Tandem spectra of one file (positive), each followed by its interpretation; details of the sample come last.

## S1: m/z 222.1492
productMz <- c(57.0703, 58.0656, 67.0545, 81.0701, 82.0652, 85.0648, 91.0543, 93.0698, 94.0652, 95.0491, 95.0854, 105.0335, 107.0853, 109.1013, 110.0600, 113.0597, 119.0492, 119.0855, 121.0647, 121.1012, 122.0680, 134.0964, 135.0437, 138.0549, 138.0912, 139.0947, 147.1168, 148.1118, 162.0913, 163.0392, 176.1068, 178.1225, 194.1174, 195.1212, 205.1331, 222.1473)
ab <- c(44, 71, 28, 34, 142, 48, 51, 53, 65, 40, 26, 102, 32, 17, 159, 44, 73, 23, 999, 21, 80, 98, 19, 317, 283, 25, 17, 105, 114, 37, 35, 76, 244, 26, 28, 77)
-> Level 2: C5:0 Tyramine | C13H19NO2 | [M+H]+ | CCCCC(=O)NCCc1ccc(O)cc1. tR 179 s.
Peak assignments: 222.1473 precursor; 194.1174 C11H16NO2+; 178.1225 C11H16NO+; 176.1068 C11H14NO+; 162.0913 C10H12NO+; 148.1118 C10H14N+; 147.1168 C11H15+; 138.0912 C8H12NO+ (*NCCc1ccc(O)cc1); 138.0549 C7H8NO2+; 134.0964 C9H12N+; 121.1012 C9H13+; 121.0647 C8H9O+ (*CCc1ccc(O)cc1); 119.0855 C9H11+; 119.0492 C8H7O+; 113.0597 C6H9O2+; 110.0600 C6H8NO+; 109.1013 C8H13+; 107.0853 C8H11+; 105.0335 C7H5O+; 95.0854 C7H11+; 95.0491 C6H7O+ (*c1ccc(O)cc1); 94.0652 C6H8N+; 93.0698 C7H9+; 91.0543 C7H7+ benzyl/tropylium; 85.0648 C5H9O+ (*C(=O)CCCC); 82.0652 C5H8N+; 81.0701 C6H9+; 67.0545 C5H7+; 58.0656 C3H8N+; 57.0703 C4H9+ (*CCCC)

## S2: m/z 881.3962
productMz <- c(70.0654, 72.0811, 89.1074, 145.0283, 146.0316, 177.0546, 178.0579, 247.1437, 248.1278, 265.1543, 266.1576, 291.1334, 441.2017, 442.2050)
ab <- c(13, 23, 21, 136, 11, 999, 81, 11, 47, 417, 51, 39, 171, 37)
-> Ion formula C48H57N4O12+; adduct and structure open. Confidence 0.97. tR 190 s.
Chance of each structure for C24H28N2O6 [2M+H]+: 0.30 Diferuloyl putrescine, COc1cc(C=CC(=O)NCCCCNC(=O)C=Cc2ccc(O)c(OC)c2)ccc1O; 0.70 something else
Peak assignments: 441.2017 C24H29N2O6+; 265.1543 C14H21N2O3+; 248.1278 C14H18NO3+; 177.0546 C10H9O3+; 145.0283 C9H5O2+

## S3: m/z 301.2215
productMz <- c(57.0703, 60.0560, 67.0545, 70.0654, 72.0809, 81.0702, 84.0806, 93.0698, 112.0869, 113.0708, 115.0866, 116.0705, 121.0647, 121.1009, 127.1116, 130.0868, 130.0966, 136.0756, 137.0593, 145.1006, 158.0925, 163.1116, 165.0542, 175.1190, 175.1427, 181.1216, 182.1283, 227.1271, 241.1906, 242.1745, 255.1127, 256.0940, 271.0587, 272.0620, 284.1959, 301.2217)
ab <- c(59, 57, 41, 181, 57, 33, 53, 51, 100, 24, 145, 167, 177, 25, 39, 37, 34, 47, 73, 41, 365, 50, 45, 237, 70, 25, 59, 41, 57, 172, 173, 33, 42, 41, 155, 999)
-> Likely formula C14H28N4O3 ([M+H]+, ion C14H29N4O3+). Confidence 0.94. tR 169 s.
Chance of each structure for C14H28N4O3 [M+H]+: 0.12 5-(diaminomethylideneamino)-2-(octanoylamino)pentanoic acid, CCCCCCCC(=O)NC(CCCNC(=N)N)C(=O)O (in silico); 0.88 something else
Peak assignments: 301.2217 precursor; 284.1959 C14H26N3O3+; 242.1745 C13H24NO3+; 241.1906 C13H25N2O2+; 227.1271 C10H17N3O3+•; 182.1283 C9H16N3O+; 181.1216 C11H17O2+; 175.1190 C6H15N4O2+; 165.0542 C9H9O3+; 163.1116 C11H15O+; 158.0925 C6H12N3O2+; 145.1006 C11H13+; 137.0593 C8H9O2+; 136.0756 C8H10NO+; 130.0966 C5H12N3O+; 130.0868 C6H12NO2+; 127.1116 C8H15O+; 121.1009 C9H13+; 121.0647 C8H9O+; 116.0705 C5H10NO2+; 115.0866 C5H11N2O+; 113.0708 C5H9N2O+; 112.0869 C5H10N3+; 93.0698 C7H9+; 84.0806 C5H10N+; 81.0702 C6H9+; 72.0809 C4H10N+; 70.0654 C4H8N+; 67.0545 C5H7+; 57.0703 C4H9+

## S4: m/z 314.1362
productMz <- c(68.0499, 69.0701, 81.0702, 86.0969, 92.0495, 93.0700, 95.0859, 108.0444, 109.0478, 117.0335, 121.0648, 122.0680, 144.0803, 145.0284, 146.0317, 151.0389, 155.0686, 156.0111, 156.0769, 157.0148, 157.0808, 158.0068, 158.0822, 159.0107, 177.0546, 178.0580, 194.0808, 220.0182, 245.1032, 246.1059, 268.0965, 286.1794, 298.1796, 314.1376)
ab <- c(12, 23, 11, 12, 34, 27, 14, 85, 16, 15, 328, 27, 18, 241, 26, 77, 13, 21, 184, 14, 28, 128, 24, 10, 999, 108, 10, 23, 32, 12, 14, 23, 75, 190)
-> Ion formula C18H20NO4+; adduct and structure open. Confidence 1.00. tR 186 s.
Peak assignments: 314.1376 precursor; 177.0546 C10H9O3+; 151.0389 C8H7O3+; 145.0284 C9H5O2+; 121.0648 C8H9O+; 108.0444 C6H6NO+

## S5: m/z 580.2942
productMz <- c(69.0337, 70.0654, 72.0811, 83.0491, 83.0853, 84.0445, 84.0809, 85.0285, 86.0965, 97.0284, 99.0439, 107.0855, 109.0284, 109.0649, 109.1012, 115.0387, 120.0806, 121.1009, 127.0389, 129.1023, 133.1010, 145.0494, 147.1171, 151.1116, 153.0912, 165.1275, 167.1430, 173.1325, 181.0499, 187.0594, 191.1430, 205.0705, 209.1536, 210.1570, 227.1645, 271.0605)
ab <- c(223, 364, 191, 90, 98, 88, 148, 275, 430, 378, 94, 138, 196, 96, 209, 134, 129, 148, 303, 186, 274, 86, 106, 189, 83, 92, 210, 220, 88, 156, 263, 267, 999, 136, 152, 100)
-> Ion formula C26H46NO13+; adduct and structure open. Confidence 1.00. tR 150 s.
Peak assignments: 271.0605 C15H11O5+; 227.1645 C13H23O3+; 209.1536 C13H21O2+; 205.0705 C8H13O6+; 191.1430 C13H19O+; 187.0594 C8H11O5+; 181.0499 C9H9O4+; 173.1325 C13H17+; 167.1430 C11H19O+; 165.1275 C11H17O+; 153.0912 C9H13O2+; 151.1116 C10H15O+; 147.1171 C11H15+; 145.0494 C6H9O4+; 133.1010 C10H13+; 127.0389 C6H7O3+; 121.1009 C9H13+; 115.0387 C5H7O3+; 109.1012 C8H13+; 109.0649 C7H9O+; 109.0284 C6H5O2+; 107.0855 C8H11+; 99.0439 C5H7O2+; 97.0284 C5H5O2+; 85.0285 C4H5O2+; 83.0853 C6H11+; 83.0491 C5H7O+; 69.0337 C4H5O+

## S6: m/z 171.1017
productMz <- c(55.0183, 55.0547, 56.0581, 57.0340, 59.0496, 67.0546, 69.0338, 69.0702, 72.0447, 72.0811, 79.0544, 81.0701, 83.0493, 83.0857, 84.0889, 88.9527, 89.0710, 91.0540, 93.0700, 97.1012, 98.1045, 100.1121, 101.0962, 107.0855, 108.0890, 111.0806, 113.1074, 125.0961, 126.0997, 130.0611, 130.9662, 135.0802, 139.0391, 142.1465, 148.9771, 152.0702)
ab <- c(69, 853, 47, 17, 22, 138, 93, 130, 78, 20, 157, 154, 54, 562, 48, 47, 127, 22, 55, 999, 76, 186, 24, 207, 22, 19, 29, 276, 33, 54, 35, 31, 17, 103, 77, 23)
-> Ion formula C9H15O3+; adduct and structure open. Class: Lactones. Confidence 1.00. tR 163 s.
Peak assignments: 125.0961 C8H13O+; 107.0855 C8H11+; 97.1012 C7H13+; 93.0700 C7H9+; 83.0857 C6H11+; 83.0493 C5H7O+; 81.0701 C6H9+; 79.0544 C6H7+; 69.0702 C5H9+; 69.0338 C4H5O+; 67.0546 C5H7+; 55.0547 C4H7+; 55.0183 C3H3O+

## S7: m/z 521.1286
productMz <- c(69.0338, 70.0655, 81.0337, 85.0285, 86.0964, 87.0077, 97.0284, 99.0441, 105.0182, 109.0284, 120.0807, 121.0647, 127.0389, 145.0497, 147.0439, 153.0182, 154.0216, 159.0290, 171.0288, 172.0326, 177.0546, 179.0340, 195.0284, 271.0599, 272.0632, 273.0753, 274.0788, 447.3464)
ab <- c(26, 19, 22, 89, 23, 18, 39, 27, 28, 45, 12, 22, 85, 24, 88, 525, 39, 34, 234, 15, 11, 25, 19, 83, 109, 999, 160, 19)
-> Ion formula C24H25O13+; adduct and structure open. Class: Flavonoids. Confidence 1.00. tR 177 s.
Peak assignments: 273.0753 C15H13O5+; 271.0599 C15H11O5+; 171.0288 C7H7O5+; 153.0182 C7H5O4+; 147.0439 C9H7O2+; 127.0389 C6H7O3+; 109.0284 C6H5O2+; 85.0285 C4H5O2+

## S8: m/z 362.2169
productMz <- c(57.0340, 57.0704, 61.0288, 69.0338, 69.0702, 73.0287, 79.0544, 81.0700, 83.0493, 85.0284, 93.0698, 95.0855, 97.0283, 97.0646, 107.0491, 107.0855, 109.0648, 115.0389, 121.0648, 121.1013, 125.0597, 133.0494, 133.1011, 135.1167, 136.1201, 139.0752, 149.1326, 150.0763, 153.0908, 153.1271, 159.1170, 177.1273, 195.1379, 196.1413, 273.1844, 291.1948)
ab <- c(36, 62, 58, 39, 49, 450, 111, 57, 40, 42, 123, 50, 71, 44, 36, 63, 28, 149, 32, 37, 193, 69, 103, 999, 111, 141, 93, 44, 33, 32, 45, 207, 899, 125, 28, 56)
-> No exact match. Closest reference: 2-[2-[(Z)-pent-2-enyl]-3-[3,4,5-trihydroxy-6-(hydroxymethyl)oxan-2-yl]oxycyclopentyl]acetic acid, CCC=CCC1C(CC(=O)O)CCC1OC1OC(CO)C(O)C(O)C1O ([M+NH4]+ 392.2279), shifted by -30.0106 (-CH2O). Ion C17H32NO7+, neutral C17H28O7. Treat the relationship as a lead only. tR 183 s.
Peak assignments: 195.1379 C12H19O2+; 177.1273 C12H17O+; 159.1170 C12H15+; 153.1271 C10H17O+; 153.0908 C9H13O2+; 149.1326 C11H17+; 139.0752 C8H11O2+; 135.1167 C10H15+; 133.1011 C10H13+; 125.0597 C7H9O2+; 121.1013 C9H13+; 121.0648 C8H9O+; 115.0389 C5H7O3+; 109.0648 C7H9O+; 107.0855 C8H11+; 107.0491 C7H7O+; 97.0646 C6H9O+; 97.0283 C5H5O2+; 95.0855 C7H11+; 93.0698 C7H9+; 85.0284 C4H5O2+; 83.0493 C5H7O+; 81.0700 C6H9+; 79.0544 C6H7+; 69.0702 C5H9+; 69.0338 C4H5O+; 61.0288 C2H5O2+; 57.0704 C4H9+; 57.0340 C3H5O+

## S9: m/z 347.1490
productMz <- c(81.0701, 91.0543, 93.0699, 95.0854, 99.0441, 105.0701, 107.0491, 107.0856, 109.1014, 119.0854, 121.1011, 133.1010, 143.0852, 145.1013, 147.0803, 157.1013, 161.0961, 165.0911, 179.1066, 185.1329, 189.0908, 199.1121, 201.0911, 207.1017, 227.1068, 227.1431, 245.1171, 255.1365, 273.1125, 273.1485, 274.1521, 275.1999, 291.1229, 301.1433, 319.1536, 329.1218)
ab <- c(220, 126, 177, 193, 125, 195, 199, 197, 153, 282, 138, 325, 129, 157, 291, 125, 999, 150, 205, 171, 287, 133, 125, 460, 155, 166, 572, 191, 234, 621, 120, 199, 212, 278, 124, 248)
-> Ion formula probably C19H23O6+. Confidence 0.76. tR 179 s.
Peak assignments: 319.1536 C18H23O5+; 301.1433 C18H21O4+; 291.1229 C16H19O5+; 273.1485 C17H21O3+; 273.1125 C16H17O4+; 255.1365 C17H19O2+; 245.1171 C15H17O3+; 227.1431 C16H19O+; 227.1068 C15H15O2+; 207.1017 C12H15O3+; 201.0911 C13H13O2+; 199.1121 C14H15O+; 189.0908 C12H13O2+; 185.1329 C14H17+; 179.1066 C11H15O2+; 165.0911 C10H13O2+; 161.0961 C11H13O+; 157.1013 C12H13+; 147.0803 C10H11O+; 145.1013 C11H13+; 143.0852 C11H11+; 133.1010 C10H13+; 121.1011 C9H13+; 119.0854 C9H11+; 109.1014 C8H13+; 107.0856 C8H11+; 107.0491 C7H7O+; 105.0701 C8H9+; 99.0441 C5H7O2+; 95.0854 C7H11+; 93.0699 C7H9+; 91.0543 C7H7+; 81.0701 C6H9+

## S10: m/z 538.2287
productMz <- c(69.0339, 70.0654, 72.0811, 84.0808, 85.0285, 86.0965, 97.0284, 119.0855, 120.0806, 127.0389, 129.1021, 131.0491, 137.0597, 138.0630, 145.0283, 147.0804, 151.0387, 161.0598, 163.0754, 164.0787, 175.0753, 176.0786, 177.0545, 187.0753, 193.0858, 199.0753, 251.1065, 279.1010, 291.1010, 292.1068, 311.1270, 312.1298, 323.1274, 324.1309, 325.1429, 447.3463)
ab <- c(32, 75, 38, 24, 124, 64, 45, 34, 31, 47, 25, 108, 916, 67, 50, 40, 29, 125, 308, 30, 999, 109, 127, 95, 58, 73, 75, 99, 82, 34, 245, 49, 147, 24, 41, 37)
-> Ion formula C26H36NO11+; adduct and structure open. Confidence 1.00. tR 160 s.
Peak assignments: 325.1429 C20H21O4+; 311.1270 C19H19O4+; 291.1010 C19H15O3+; 279.1010 C18H15O3+; 251.1065 C17H15O2+; 199.0753 C13H11O2+; 193.0858 C11H13O3+; 187.0753 C12H11O2+; 177.0545 C10H9O3+; 175.0753 C11H11O2+; 163.0754 C10H11O2+; 161.0598 C10H9O2+; 147.0804 C10H11O+; 145.0283 C9H5O2+; 137.0597 C8H9O2+; 131.0491 C9H7O+; 127.0389 C6H7O3+; 97.0284 C5H5O2+; 85.0285 C4H5O2+

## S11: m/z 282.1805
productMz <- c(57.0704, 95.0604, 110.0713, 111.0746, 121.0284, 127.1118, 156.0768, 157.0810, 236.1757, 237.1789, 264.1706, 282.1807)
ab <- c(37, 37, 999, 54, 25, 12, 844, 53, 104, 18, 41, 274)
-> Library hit: C(Cc1c[nH]cn1)(NC(=O)CCCCCCC)C(=O)O; C14H23N3O3; [M+H]+. The isomer His-C8:0 (CCCCCCCC(=O)NC(Cc1ncc[nH]1)C(=O)O) fits about as well. tR 156 s.
Peak assignments: 282.1807 precursor; 264.1706 C14H22N3O2+; 236.1757 C13H22N3O+; 156.0768 C6H10N3O2+; 110.0713 C5H8N3+; 95.0604 C5H7N2+

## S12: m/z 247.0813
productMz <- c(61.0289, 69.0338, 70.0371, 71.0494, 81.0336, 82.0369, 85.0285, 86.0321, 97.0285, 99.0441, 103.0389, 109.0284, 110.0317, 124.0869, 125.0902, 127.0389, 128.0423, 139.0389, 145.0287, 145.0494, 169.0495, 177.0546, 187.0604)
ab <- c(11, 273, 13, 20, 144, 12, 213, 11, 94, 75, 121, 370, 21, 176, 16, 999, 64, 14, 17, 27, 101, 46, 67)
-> Ion formula C10H15O7+; adduct and structure open. Confidence 1.00. tR 195 s.
Chance of each structure: 0.09 CC(=O)OC1C2COC(O2)C(OC(C)=O)C1O as [M+H]+; 0.05 cellulose acetate, CC(=O)OCC1OC(O)C(OC(C)=O)C(O)C1O as [M+H-H2O]+; 0.04 CC(=O)OC1C2OCC(O2)C(O)C1OC(C)=O as [M+H]+; 0.04 CC(=O)OCC1OC(O)(COC(C)=O)C(O)C1O as [M+H-H2O]+; 0.78 something else
Peak assignments: 187.0604 C8H11O5+; 169.0495 C8H9O4+; 127.0389 C6H7O3+; 109.0284 C6H5O2+; 103.0389 C4H7O3+; 99.0441 C5H7O2+; 97.0285 C5H5O2+; 85.0285 C4H5O2+; 81.0336 C5H5O+; 69.0338 C4H5O+

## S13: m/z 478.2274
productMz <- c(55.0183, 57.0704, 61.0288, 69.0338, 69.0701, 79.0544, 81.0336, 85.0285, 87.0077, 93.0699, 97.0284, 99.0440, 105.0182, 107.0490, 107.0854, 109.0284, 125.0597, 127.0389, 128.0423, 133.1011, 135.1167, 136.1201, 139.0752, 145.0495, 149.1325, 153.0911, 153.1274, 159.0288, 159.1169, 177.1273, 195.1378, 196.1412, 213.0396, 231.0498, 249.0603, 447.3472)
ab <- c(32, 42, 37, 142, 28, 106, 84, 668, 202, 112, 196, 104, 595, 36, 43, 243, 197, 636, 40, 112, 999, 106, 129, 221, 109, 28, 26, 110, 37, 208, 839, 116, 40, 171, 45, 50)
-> Likely formula C21H32O11 ([M+NH4]+, ion C21H36NO11+). Confidence 0.99. tR 184 s.
Chance of each structure for C21H32O11 [M+NH4]+: 0.12 CCC=CCC1C(CC(=O)O)CCC1OC1OC(COC(=O)CC(=O)O)C(O)C(O)C1O (in silico); 0.88 something else
Peak assignments: 249.0603 C9H13O8+; 231.0498 C9H11O7+; 213.0396 C9H9O6+; 195.1378 C12H19O2+; 177.1273 C12H17O+; 159.0288 C6H7O5+; 149.1325 C11H17+; 145.0495 C6H9O4+; 139.0752 C8H11O2+; 135.1167 C10H15+; 133.1011 C10H13+; 127.0389 C6H7O3+; 125.0597 C7H9O2+; 109.0284 C6H5O2+; 107.0854 C8H11+; 105.0182 C3H5O4+; 99.0440 C5H7O2+; 97.0284 C5H5O2+; 93.0699 C7H9+; 87.0077 C3H3O3+; 85.0285 C4H5O2+; 81.0336 C5H5O+; 79.0544 C6H7+; 69.0338 C4H5O+; 57.0704 C4H9+

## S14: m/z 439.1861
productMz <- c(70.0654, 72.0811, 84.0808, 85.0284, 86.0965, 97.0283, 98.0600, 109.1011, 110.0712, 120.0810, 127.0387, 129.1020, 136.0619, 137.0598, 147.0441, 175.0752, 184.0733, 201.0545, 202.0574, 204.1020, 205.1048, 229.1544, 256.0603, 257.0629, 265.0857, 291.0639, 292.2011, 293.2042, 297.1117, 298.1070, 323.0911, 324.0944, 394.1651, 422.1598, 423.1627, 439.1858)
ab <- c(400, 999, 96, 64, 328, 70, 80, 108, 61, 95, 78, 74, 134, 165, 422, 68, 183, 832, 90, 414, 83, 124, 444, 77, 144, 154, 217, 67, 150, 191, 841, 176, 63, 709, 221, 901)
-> Ion formula probably C24H27N2O6+. Confidence 0.88. tR 156 s.
Peak assignments: 439.1858 precursor; 422.1598 C24H24NO6+; 394.1651 C23H24NO5+; 323.0911 C19H15O5+; 298.1070 C17H16NO4+; 297.1117 C18H17O4+; 291.0639 C18H11O4+; 265.0857 C17H13O3+; 256.0603 C14H10NO4+; 204.1020 C12H14NO2+; 201.0545 C12H9O3+; 184.0733 C9H12O4+•; 175.0752 C11H11O2+; 147.0441 C9H7O2+; 137.0598 C8H9O2+; 129.1020 C6H13N2O+; 127.0387 C6H7O3+; 120.0810 C8H10N+; 109.1011 C8H13+; 98.0600 C5H8NO+; 97.0283 C5H5O2+; 86.0965 C5H12N+; 85.0284 C4H5O2+; 84.0808 C5H10N+; 72.0811 C4H10N+; 70.0654 C4H8N+

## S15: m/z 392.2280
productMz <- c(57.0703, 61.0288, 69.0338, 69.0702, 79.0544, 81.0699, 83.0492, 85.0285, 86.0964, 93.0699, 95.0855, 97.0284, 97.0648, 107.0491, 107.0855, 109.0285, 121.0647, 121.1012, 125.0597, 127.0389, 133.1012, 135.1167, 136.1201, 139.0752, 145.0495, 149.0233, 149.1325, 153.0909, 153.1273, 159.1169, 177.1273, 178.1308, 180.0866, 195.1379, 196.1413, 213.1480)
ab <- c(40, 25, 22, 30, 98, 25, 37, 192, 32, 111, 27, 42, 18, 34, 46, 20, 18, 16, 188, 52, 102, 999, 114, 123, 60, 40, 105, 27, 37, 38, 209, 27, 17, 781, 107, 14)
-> Level 2: 2-[2-[(Z)-pent-2-enyl]-3-[3,4,5-trihydroxy-6-(hydroxymethyl)oxan-2-yl]oxycyclopentyl]acetic acid | C18H30O8 | [M+NH4]+ | CCC=CCC1C(CC(=O)O)CCC1OC1OC(CO)C(O)C(O)C1O Regioisomers cannot be ruled out by MS2. tR 169 s.
Peak assignments: 195.1379 C12H19O2+; 177.1273 C12H17O+; 159.1169 C12H15+; 153.1273 C10H17O+; 153.0909 C9H13O2+; 149.1325 C11H17+; 145.0495 C6H9O4+; 139.0752 C8H11O2+; 135.1167 C10H15+; 133.1012 C10H13+; 127.0389 C6H7O3+; 125.0597 C7H9O2+; 121.1012 C9H13+; 121.0647 C8H9O+; 109.0285 C6H5O2+; 107.0855 C8H11+; 107.0491 C7H7O+; 97.0648 C6H9O+; 97.0284 C5H5O2+; 95.0855 C7H11+; 93.0699 C7H9+; 85.0285 C4H5O2+; 83.0492 C5H7O+; 81.0699 C6H9+; 79.0544 C6H7+; 69.0702 C5H9+; 69.0338 C4H5O+; 61.0288 C2H5O2+; 57.0703 C4H9+

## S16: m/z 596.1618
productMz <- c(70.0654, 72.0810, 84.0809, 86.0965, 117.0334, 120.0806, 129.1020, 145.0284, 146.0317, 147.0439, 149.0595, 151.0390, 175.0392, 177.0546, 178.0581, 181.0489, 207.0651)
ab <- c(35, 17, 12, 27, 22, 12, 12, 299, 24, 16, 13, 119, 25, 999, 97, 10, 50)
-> Ion formula C26H30NO15+; adduct and structure open. Confidence 0.96. tR 161 s.
Peak assignments: 207.0651 C11H11O4+; 177.0546 C10H9O3+; 151.0390 C8H7O3+; 145.0284 C9H5O2+

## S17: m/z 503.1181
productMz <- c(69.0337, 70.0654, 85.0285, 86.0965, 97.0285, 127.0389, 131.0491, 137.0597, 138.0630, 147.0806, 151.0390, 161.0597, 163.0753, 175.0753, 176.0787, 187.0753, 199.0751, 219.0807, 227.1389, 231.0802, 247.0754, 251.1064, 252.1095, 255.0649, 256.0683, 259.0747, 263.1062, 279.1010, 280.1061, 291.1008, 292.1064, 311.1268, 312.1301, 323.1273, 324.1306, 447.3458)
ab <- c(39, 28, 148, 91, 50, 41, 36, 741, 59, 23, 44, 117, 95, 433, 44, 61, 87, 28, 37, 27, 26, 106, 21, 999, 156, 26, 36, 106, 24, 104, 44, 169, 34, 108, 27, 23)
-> Likely formula C24H22O12 ([M+H]+, ion C24H23O12+). Confidence 0.96. tR 160 s.
Peak assignments: 323.1273 C20H19O4+; 311.1268 C19H19O4+; 291.1008 C19H15O3+; 279.1010 C18H15O3+; 255.0649 C15H11O4+; 251.1064 C17H15O2+; 199.0751 C13H11O2+; 187.0753 C12H11O2+; 175.0753 C11H11O2+; 163.0753 C10H11O2+; 161.0597 C10H9O2+; 151.0390 C8H7O3+; 137.0597 C8H9O2+; 127.0389 C6H7O3+; 97.0285 C5H5O2+; 85.0285 C4H5O2+

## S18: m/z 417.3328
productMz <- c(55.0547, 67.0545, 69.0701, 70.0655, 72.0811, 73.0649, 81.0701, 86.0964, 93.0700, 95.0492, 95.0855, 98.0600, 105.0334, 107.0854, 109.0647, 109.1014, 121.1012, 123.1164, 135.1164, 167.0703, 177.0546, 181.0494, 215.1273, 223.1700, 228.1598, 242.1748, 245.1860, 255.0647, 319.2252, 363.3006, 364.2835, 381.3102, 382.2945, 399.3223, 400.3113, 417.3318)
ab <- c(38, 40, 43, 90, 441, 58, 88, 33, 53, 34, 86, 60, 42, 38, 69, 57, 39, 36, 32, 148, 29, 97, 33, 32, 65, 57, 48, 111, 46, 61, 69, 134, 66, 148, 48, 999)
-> Ion formula C22H45N2O5+; adduct and structure open. Confidence 0.99. tR 194 s.
Peak assignments: 417.3318 precursor; 399.3223 C22H43N2O4+; 382.2945 C22H40NO4+; 381.3102 C22H41N2O3+; 364.2835 C22H38NO3+; 363.3006 C22H39N2O2+; 245.1860 C12H25N2O3+; 242.1748 C13H24NO3+; 228.1598 C12H22NO3+; 223.1700 C14H23O2+; 215.1273 C11H19O4+; 181.0494 C9H9O4+; 177.0546 C10H9O3+; 167.0703 C9H11O3+; 135.1164 C10H15+; 123.1164 C9H15+; 121.1012 C9H13+; 109.1014 C8H13+; 109.0647 C7H9O+; 107.0854 C8H11+; 105.0334 C7H5O+; 98.0600 C5H8NO+; 95.0855 C7H11+; 95.0492 C6H7O+; 93.0700 C7H9+; 86.0964 C5H12N+; 81.0701 C6H9+; 73.0649 C4H9O+; 72.0811 C4H10N+; 70.0655 C4H8N+; 69.0701 C5H9+; 67.0545 C5H7+; 55.0547 C4H7+

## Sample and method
Organism or sample type: Mus musculus
Mass spectrometer: Q Exactive
Preparation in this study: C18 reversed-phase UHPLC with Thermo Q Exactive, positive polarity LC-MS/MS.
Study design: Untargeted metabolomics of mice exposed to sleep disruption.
Strain: C57BL/6N
Method: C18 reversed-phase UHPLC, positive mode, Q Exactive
Treatment: sleep disruption (group not specified)
Study: ONR MouseStudy
